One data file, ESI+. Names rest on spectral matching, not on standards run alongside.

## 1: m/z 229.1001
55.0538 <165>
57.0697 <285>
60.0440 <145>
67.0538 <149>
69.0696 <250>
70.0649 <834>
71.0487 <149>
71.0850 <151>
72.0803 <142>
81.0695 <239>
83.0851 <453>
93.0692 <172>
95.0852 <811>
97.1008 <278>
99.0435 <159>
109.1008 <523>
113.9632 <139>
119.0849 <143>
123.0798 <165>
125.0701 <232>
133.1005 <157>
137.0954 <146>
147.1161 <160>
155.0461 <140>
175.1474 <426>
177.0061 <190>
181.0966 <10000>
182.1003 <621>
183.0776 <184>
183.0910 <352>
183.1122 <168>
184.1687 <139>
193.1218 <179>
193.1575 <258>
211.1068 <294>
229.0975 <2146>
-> Ion C10H17N2O2S+, likely [M+H]+ of C10H16N2O2S; structure open. Confidence 0.96. It comes off at 580 s.
Annotated peaks: m/z 70.0649 C4H8N+ | m/z 83.0851 C6H11+ | m/z 95.0852 C7H11+ | m/z 109.1008 C8H13+ | m/z 181.0966 C9H13N2O2+ | m/z 229.0975 C10H17N2O2S+ precursor

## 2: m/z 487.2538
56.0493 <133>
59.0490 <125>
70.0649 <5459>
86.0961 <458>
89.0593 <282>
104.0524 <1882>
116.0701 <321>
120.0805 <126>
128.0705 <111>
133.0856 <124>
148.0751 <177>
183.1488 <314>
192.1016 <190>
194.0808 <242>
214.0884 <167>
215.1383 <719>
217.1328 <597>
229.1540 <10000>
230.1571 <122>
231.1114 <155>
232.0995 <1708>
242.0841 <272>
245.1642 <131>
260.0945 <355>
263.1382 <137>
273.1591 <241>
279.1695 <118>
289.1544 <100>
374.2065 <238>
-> Composition C25H35N4O6+; not identified further. Confidence 0.99. It comes off at 579 s.
Annotated peaks: m/z 70.0649 C4H8N+ | m/z 86.0961 C5H12N+ | m/z 215.1383 C10H19N2O3+ | m/z 217.1328 C13H17N2O+ | m/z 229.1540 C11H21N2O3+ | m/z 232.0995 C16H12N2+•

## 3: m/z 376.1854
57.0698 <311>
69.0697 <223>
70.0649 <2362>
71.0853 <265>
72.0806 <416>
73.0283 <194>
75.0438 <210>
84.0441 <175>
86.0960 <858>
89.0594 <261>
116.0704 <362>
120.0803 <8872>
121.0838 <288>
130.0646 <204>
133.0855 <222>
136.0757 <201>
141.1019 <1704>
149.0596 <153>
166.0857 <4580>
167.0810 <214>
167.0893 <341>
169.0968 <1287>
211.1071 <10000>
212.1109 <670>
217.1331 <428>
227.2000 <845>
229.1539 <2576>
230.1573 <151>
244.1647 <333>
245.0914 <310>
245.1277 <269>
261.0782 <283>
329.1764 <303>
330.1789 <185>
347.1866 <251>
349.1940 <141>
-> Best ion formula, uncertain: C19H26N3O5+. Confidence 0.66. It comes off at 589 s.
Annotated peaks: m/z 70.0649 C4H8N+ | m/z 72.0806 C4H10N+ | m/z 86.0960 C5H12N+ | m/z 120.0803 C8H10N+ | m/z 141.1019 C7H13N2O+ | m/z 166.0857 C9H12NO2+ | m/z 169.0968 C8H13N2O2+ | m/z 211.1071 C10H15N2O3+ | m/z 217.1331 C13H17N2O+ | m/z 229.1539 C11H21N2O3+

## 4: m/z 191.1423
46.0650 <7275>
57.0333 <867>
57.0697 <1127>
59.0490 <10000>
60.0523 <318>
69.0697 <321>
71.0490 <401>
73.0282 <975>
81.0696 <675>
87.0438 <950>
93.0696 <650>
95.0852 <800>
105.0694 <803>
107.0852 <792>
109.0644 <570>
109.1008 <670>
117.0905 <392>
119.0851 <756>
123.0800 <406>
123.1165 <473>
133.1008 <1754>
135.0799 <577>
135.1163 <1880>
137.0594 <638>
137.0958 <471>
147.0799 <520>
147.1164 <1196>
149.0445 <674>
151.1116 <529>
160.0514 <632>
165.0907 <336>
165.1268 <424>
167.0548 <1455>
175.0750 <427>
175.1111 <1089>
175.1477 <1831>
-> Composition C13H19O+; not identified further. Confidence 0.91. It comes off at 588 s.
Annotated peaks: m/z 57.0333 C3H5O+ | m/z 57.0697 C4H9+ | m/z 59.0490 C3H7O+ | m/z 71.0490 C4H7O+ | m/z 81.0696 C6H9+ | m/z 93.0696 C7H9+ | m/z 95.0852 C7H11+ | m/z 105.0694 C8H9+ | m/z 107.0852 C8H11+ | m/z 109.0644 C7H9O+ | m/z 109.1008 C8H13+ | m/z 119.0851 C9H11+ | m/z 123.0800 C8H11O+ | m/z 123.1165 C9H15+ | m/z 133.1008 C10H13+ | m/z 135.0799 C9H11O+ | m/z 135.1163 C10H15+ | m/z 137.0958 C9H13O+ | m/z 147.0799 C10H11O+ | m/z 147.1164 C11H15+ | m/z 151.1116 C10H15O+ | m/z 165.1268 C11H17O+ | m/z 175.1111 C12H15O+

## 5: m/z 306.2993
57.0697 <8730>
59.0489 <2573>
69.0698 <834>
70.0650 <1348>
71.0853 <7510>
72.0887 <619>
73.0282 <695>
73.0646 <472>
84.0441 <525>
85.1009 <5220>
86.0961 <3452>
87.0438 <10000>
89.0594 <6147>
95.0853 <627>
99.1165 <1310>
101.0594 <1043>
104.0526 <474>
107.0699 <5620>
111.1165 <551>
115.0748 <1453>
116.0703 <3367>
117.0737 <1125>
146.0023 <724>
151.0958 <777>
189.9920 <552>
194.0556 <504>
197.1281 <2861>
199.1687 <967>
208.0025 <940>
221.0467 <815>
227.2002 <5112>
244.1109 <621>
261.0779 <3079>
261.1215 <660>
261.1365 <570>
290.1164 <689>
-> Composition C17H40NO3+; not identified further. Confidence 0.98. It comes off at 564 s.
Annotated peaks: m/z 57.0697 C4H9+ | m/z 59.0489 C3H7O+ | m/z 69.0698 C5H9+ | m/z 71.0853 C5H11+ | m/z 73.0282 C3H5O2+ | m/z 73.0646 C4H9O+ | m/z 85.1009 C6H13+ | m/z 87.0438 C4H7O2+ | m/z 95.0853 C7H11+ | m/z 99.1165 C7H15+ | m/z 101.0594 C5H9O2+ | m/z 107.0699 C4H11O3+ | m/z 111.1165 C8H15+ | m/z 115.0748 C6H11O2+

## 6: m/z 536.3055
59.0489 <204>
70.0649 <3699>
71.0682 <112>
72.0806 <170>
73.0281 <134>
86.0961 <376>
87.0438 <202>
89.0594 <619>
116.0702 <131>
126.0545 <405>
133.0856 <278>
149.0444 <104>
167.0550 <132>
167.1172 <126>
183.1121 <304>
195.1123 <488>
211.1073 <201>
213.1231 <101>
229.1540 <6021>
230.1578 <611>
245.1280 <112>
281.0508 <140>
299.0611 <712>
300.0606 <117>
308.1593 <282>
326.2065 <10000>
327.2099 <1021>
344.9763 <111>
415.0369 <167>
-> Ion C26H42N5O7+, likely [M+H]+ of C26H41N5O7; structure open. Class: Polypeptides. Confidence 0.98. It comes off at 536 s.
Structure candidates for C26H41N5O7 [M+H]+, most likely first: CC(C)CC(NC(=O)C1CCCN1C(=O)C1CCCN1C(=O)C(NC(=O)C1CCC(=O)N1)C(C)C)C(=O)O (in silico) (8%) | CCC(C)C(NC(=O)C1CCCN1C(=O)C1CCCN1C(=O)C(NC(=O)C1CCC(=O)N1)C(C)C)C(=O)O (in silico) (5%) | none of these (87%)
Annotated peaks: m/z 70.0649 C4H8N+ | m/z 126.0545 C6H8NO2+ | m/z 195.1123 C10H15N2O2+ | m/z 229.1540 C11H21N2O3+ | m/z 299.0611 C10H11N4O7+ | m/z 326.2065 C16H28N3O4+

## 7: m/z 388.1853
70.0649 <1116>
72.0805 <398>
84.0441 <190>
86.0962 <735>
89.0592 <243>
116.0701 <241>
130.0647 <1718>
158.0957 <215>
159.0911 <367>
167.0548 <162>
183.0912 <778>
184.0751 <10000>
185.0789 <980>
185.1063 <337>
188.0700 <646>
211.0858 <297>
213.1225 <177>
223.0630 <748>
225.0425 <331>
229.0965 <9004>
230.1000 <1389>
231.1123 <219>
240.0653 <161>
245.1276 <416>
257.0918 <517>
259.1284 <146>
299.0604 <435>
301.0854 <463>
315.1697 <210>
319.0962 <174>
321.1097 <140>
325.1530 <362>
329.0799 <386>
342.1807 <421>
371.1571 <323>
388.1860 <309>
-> Ion C20H26N3O5+; neutral C20H25N3O5, RDBE 10; structure open. It comes off at 567 s.
Annotated peaks: m/z 70.0649 C4H8N+ | m/z 86.0962 C5H12N+ | m/z 130.0647 C9H8N+ | m/z 183.0912 C12H11N2+ | m/z 184.0751 C12H10NO+ | m/z 188.0700 C11H10NO2+ | m/z 229.0965 C13H13N2O2+ | m/z 245.1276 C14H17N2O2+ | m/z 257.0918 C14H13N2O3+ | m/z 342.1807 C19H24N3O3+ | m/z 388.1860 C20H26N3O5+ precursor

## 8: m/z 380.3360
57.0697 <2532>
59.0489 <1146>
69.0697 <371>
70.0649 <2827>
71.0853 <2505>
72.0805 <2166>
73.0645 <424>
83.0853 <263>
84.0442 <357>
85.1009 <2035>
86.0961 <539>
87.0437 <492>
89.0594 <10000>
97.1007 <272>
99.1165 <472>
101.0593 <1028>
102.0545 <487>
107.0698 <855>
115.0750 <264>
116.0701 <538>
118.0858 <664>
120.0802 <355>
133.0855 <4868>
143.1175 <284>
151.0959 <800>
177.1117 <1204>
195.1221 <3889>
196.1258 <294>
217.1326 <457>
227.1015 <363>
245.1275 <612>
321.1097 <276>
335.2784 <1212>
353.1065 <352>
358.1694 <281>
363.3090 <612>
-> Composition C20H46NO5+; not identified further. Class: Organooxygen compounds. Confidence 1.00. It comes off at 573 s.
Annotated peaks: m/z 57.0697 C4H9+ | m/z 59.0489 C3H7O+ | m/z 71.0853 C5H11+ | m/z 73.0645 C4H9O+ | m/z 85.1009 C6H13+ | m/z 87.0437 C4H7O2+ | m/z 99.1165 C7H15+ | m/z 101.0593 C5H9O2+ | m/z 107.0698 C4H11O3+ | m/z 151.0959 C6H15O4+ | m/z 195.1221 C8H19O5+ | m/z 335.2784 C18H39O5+ | m/z 363.3090 C20H43O5+

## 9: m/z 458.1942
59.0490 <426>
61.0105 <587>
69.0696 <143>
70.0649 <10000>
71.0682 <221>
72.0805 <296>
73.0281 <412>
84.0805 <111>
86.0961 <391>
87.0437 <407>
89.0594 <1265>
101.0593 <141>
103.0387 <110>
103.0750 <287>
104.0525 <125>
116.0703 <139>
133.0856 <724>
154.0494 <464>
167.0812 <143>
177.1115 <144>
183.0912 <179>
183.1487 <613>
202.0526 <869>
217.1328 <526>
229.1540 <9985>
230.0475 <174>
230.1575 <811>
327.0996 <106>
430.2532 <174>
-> Composition C20H32N3O7S+; not identified further. Class: Carboxylic acids and derivatives. Confidence 0.99. It comes off at 587 s.
Annotated peaks: m/z 59.0490 C3H7O+ | m/z 61.0105 C2H5S+ | m/z 70.0649 C4H8N+ | m/z 73.0281 C3H5O2+ | m/z 87.0437 C4H7O2+ | m/z 89.0594 C4H9O2+ | m/z 133.0856 C6H13O3+ | m/z 154.0494 C7H8NO3+ | m/z 183.1487 C10H19N2O+ | m/z 202.0526 C8H12NO3S+ | m/z 217.1328 C13H17N2O+ | m/z 229.1540 C11H21N2O3+

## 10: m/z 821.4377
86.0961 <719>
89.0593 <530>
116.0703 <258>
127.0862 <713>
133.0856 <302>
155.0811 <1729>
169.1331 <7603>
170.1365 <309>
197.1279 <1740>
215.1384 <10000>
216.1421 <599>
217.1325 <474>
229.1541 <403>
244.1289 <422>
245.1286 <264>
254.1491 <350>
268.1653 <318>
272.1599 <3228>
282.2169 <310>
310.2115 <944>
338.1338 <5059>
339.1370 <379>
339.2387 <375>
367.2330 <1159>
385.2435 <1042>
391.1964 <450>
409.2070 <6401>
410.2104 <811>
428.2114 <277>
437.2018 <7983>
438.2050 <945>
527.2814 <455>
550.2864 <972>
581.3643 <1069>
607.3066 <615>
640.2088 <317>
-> Ion C38H61N8O12+, likely [M+H]+ of C38H60N8O12; structure open. Confidence 0.92. It comes off at 552 s.
Structure candidates for C38H60N8O12 [M+H]+, most likely first: CC(C)CC(NC(=O)C(NC(=O)C1CCCN1C(=O)C(CCC(=O)O)NC(=O)C1CCC(=O)N1)C(C)C)C(=O)NCC(=O)N1CCCC1C(=O)NC(C(=O)O)C(C)C (in silico) (20%) | none of these (80%)
Annotated peaks: m/z 86.0961 C5H12N+ | m/z 89.0593 C4H9O2+ | m/z 127.0862 C6H11N2O+ | m/z 155.0811 C7H11N2O2+ | m/z 169.1331 C9H17N2O+ | m/z 197.1279 C10H17N2O2+ | m/z 215.1384 C10H19N2O3+ | m/z 217.1325 C13H17N2O+ | m/z 229.1541 C11H21N2O3+ | m/z 310.2115 C16H28N3O3+ | m/z 527.2814 C23H39N6O8+ | m/z 581.3643 C28H49N6O7+ | m/z 607.3066 C28H43N6O9+

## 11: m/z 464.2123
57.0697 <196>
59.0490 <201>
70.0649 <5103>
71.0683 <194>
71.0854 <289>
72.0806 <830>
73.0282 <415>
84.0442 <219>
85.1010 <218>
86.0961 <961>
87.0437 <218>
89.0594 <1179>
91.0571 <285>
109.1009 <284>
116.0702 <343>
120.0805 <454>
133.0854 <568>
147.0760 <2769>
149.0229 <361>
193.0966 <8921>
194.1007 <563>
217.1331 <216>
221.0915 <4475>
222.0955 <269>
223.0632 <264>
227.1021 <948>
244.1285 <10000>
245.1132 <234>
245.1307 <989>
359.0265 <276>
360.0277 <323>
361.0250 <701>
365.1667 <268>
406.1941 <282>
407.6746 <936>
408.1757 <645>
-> Ion C21H30N5O7+, likely [M+H]+ of C21H29N5O7; structure open. Confidence 0.99. It comes off at 569 s.
Structure candidates for C21H29N5O7 [M+H]+, most likely first: NCC(=O)NC(Cc1ccc(O)cc1)C(=O)N1CCCC1C(=O)NC(CCC(N)=O)C(=O)O (in silico) (16%) | none of these (84%)
Annotated peaks: m/z 70.0649 C4H8N+ | m/z 72.0806 C4H10N+ | m/z 73.0282 C3H5O2+ | m/z 86.0961 C5H12N+ | m/z 89.0594 C4H9O2+ | m/z 120.0805 C8H10N+ | m/z 133.0854 C6H13O3+ | m/z 147.0760 C5H11N2O3+ | m/z 193.0966 C10H13N2O2+ | m/z 221.0915 C11H13N2O3+ | m/z 227.1021 C10H15N2O4+ | m/z 244.1285 C10H18N3O4+ | m/z 408.1757 C19H26N3O7+

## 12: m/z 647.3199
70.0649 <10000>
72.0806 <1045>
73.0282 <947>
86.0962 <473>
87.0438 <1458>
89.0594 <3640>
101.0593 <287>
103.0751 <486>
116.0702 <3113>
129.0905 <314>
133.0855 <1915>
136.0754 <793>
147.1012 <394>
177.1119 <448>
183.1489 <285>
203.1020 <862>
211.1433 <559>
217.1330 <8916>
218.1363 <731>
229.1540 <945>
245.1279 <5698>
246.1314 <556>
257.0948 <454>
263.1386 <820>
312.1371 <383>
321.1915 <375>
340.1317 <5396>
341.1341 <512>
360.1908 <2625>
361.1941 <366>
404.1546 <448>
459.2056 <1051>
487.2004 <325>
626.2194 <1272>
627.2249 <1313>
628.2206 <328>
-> Ion C31H47N6O7S+, likely [M+NH4]+ of C31H43N5O7S; structure open. Confidence 0.90. It comes off at 592 s.
Annotated peaks: m/z 70.0649 C4H8N+ | m/z 72.0806 C4H10N+ | m/z 73.0282 C3H5O2+ | m/z 86.0962 C5H12N+ | m/z 87.0438 C4H7O2+ | m/z 103.0751 C5H11O2+ | m/z 116.0702 C5H10NO2+ | m/z 136.0754 C8H10NO+ | m/z 203.1020 C8H15N2O4+ | m/z 211.1433 C11H19N2O2+ | m/z 217.1330 C13H17N2O+ | m/z 229.1540 C11H21N2O3+ | m/z 245.1279 C14H17N2O2+ | m/z 263.1386 C14H19N2O3+ | m/z 404.1546 C18H22N5O6+

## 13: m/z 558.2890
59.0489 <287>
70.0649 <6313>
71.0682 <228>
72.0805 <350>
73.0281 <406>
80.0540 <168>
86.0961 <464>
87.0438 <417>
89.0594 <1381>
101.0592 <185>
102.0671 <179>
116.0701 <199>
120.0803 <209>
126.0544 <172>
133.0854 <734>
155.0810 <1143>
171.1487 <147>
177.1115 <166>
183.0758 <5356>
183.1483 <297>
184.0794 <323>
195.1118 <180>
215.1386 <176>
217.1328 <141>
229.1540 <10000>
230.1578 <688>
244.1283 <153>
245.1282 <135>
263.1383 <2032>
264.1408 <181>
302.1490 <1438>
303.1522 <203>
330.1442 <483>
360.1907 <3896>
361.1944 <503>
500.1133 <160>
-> Ion C28H40N5O7+, likely [M+H]+ of C28H39N5O7; structure open. Confidence 0.95. It comes off at 580 s.
Annotated peaks: m/z 70.0649 C4H8N+ | m/z 73.0281 C3H5O2+ | m/z 86.0961 C5H12N+ | m/z 87.0438 C4H7O2+ | m/z 155.0810 C7H11N2O2+ | m/z 183.0758 C8H11N2O3+ | m/z 229.1540 C11H21N2O3+ | m/z 263.1383 C14H19N2O3+ | m/z 302.1490 C16H20N3O3+ | m/z 330.1442 C17H20N3O4+ | m/z 360.1907 C19H26N3O4+

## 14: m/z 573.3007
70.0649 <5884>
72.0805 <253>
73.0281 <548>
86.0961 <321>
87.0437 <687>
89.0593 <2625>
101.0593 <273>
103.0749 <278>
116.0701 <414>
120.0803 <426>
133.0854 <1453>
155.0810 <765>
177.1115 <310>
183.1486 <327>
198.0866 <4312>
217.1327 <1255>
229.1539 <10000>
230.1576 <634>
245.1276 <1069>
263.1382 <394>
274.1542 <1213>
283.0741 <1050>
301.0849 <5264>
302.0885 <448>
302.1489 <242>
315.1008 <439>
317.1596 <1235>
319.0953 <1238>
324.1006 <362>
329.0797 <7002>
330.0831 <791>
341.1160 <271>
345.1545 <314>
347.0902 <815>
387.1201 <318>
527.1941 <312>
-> Ion C28H41N6O7+, likely [M+H]+ of C28H40N6O7; structure open. Confidence 1.00. It comes off at 542 s.
Annotated peaks: m/z 70.0649 C4H8N+ | m/z 73.0281 C3H5O2+ | m/z 87.0437 C4H7O2+ | m/z 116.0701 C5H10NO2+ | m/z 120.0803 C8H10N+ | m/z 155.0810 C7H11N2O2+ | m/z 198.0866 C8H12N3O3+ | m/z 217.1327 C13H17N2O+ | m/z 229.1539 C11H21N2O3+ | m/z 245.1276 C14H17N2O2+ | m/z 274.1542 C15H20N3O2+ | m/z 283.0741 C20H11O2+ | m/z 301.0849 C20H13O3+ | m/z 315.1008 C21H15O3+ | m/z 317.1596 C16H21N4O3+

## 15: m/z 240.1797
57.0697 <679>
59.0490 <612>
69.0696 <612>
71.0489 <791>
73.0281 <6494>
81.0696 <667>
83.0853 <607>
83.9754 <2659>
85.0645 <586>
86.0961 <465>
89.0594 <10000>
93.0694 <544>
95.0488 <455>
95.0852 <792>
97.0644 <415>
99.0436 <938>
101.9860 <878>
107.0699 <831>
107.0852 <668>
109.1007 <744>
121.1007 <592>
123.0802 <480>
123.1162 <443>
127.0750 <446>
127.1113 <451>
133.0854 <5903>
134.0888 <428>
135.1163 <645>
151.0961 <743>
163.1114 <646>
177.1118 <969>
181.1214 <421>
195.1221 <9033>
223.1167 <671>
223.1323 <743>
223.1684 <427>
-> Ion C10H26NO5+, likely [M+NH4]+ of C10H22O5; structure open. Confidence 0.96. It comes off at 580 s.
Annotated peaks: m/z 57.0697 C4H9+ | m/z 59.0490 C3H7O+ | m/z 69.0696 C5H9+ | m/z 71.0489 C4H7O+ | m/z 73.0281 C3H5O2+ | m/z 81.0696 C6H9+ | m/z 83.0853 C6H11+ | m/z 85.0645 C5H9O+ | m/z 89.0594 C4H9O2+ | m/z 93.0694 C7H9+ | m/z 95.0488 C6H7O+ | m/z 95.0852 C7H11+ | m/z 97.0644 C6H9O+ | m/z 99.0436 C5H7O2+ | m/z 107.0699 C4H11O3+ | m/z 107.0852 C8H11+ | m/z 109.1007 C8H13+ | m/z 121.1007 C9H13+ | m/z 123.0802 C8H11O+ | m/z 123.1162 C9H15+ | m/z 127.0750 C7H11O2+ | m/z 127.1113 C8H15O+ | m/z 151.0961 C6H15O4+ | m/z 177.1118 C8H17O4+ | m/z 195.1221 C8H19O5+

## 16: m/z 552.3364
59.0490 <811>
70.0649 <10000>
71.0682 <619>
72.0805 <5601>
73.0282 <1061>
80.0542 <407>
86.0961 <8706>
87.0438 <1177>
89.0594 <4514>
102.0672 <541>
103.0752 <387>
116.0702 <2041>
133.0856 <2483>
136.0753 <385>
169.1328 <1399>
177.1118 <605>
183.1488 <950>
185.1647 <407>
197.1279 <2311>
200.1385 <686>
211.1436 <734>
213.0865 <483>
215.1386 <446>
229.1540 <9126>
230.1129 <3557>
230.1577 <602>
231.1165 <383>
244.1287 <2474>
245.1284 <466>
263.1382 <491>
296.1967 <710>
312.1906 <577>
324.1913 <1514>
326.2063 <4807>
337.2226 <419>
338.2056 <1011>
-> Ion C27H46N5O7+, likely [M+H]+ of C27H45N5O7; structure open. Confidence 0.95. It comes off at 555 s.
Annotated peaks: m/z 59.0490 C3H7O+ | m/z 70.0649 C4H8N+ | m/z 72.0805 C4H10N+ | m/z 73.0282 C3H5O2+ | m/z 86.0961 C5H12N+ | m/z 87.0438 C4H7O2+ | m/z 116.0702 C5H10NO2+ | m/z 169.1328 C9H17N2O+ | m/z 183.1488 C10H19N2O+ | m/z 185.1647 C10H21N2O+ | m/z 197.1279 C10H17N2O2+ | m/z 200.1385 C9H18N3O2+ | m/z 211.1436 C11H19N2O2+ | m/z 213.0865 C9H13N2O4+ | m/z 215.1386 C10H19N2O3+ | m/z 229.1540 C11H21N2O3+ | m/z 230.1129 C9H16N3O4+ | m/z 244.1287 C10H18N3O4+ | m/z 245.1284 C14H17N2O2+ | m/z 263.1382 C14H19N2O3+ | m/z 312.1906 C15H26N3O4+ | m/z 324.1913 C16H26N3O4+ | m/z 326.2063 C16H28N3O4+ | m/z 337.2226 C17H29N4O3+ | m/z 338.2056 C17H28N3O4+

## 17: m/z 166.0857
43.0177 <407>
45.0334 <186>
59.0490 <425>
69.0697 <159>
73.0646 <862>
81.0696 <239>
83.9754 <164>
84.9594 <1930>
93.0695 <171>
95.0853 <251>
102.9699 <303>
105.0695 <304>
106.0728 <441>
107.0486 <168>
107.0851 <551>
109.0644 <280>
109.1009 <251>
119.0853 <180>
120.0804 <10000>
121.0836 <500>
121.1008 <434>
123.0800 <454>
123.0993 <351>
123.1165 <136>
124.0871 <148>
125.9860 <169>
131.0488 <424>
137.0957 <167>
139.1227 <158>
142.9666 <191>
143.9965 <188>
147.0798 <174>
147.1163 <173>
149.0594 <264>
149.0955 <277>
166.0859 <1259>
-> Composition C9H12NO2+; not identified further. Possibly formed in the source. Confidence 1.00. It comes off at 549 s.
Annotated peaks: m/z 43.0177 C2H3O+ | m/z 59.0490 C3H7O+ | m/z 73.0646 C4H9O+ | m/z 107.0851 C8H11+ | m/z 120.0804 C8H10N+ | m/z 123.0800 C8H11O+ | m/z 131.0488 C9H7O+ | m/z 166.0859 C9H12NO2+ precursor

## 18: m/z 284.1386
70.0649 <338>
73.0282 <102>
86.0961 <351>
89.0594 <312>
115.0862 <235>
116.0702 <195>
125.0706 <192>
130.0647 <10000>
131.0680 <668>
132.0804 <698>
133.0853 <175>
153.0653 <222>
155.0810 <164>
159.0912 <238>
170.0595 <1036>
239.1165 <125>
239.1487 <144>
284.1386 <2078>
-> Level 2: cyclo(L-Trp-L-Pro) | C16H17N3O2 | [M+H]+ | O=C1NC(Cc2c[nH]c3ccccc23)C(=O)N2CCCC12. It comes off at 559 s.
Annotated peaks: m/z 115.0862 C5H11N2O+ | m/z 125.0706 C6H9N2O+ | m/z 130.0647 C9H8N+ indolylmethyl (quinolinium) | m/z 132.0804 C9H10N+ (*Cc1c[nH]c2ccccc12) | m/z 153.0653 C7H9N2O2+ (*C1NC(=O)C2CCCN2C1=O) | m/z 155.0810 C7H11N2O2+ (*C1NC(=O)C2CCCN2C1=O) | m/z 159.0912 C10H11N2+ tryptophan immonium | m/z 170.0595 C11H8NO+ | m/z 284.1386 C16H18N3O2+ precursor

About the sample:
Organism or sample type: Archangium primigenium
MS platform: Orbitrap Fusion
Method: Orbitrap Fusion
Dataset: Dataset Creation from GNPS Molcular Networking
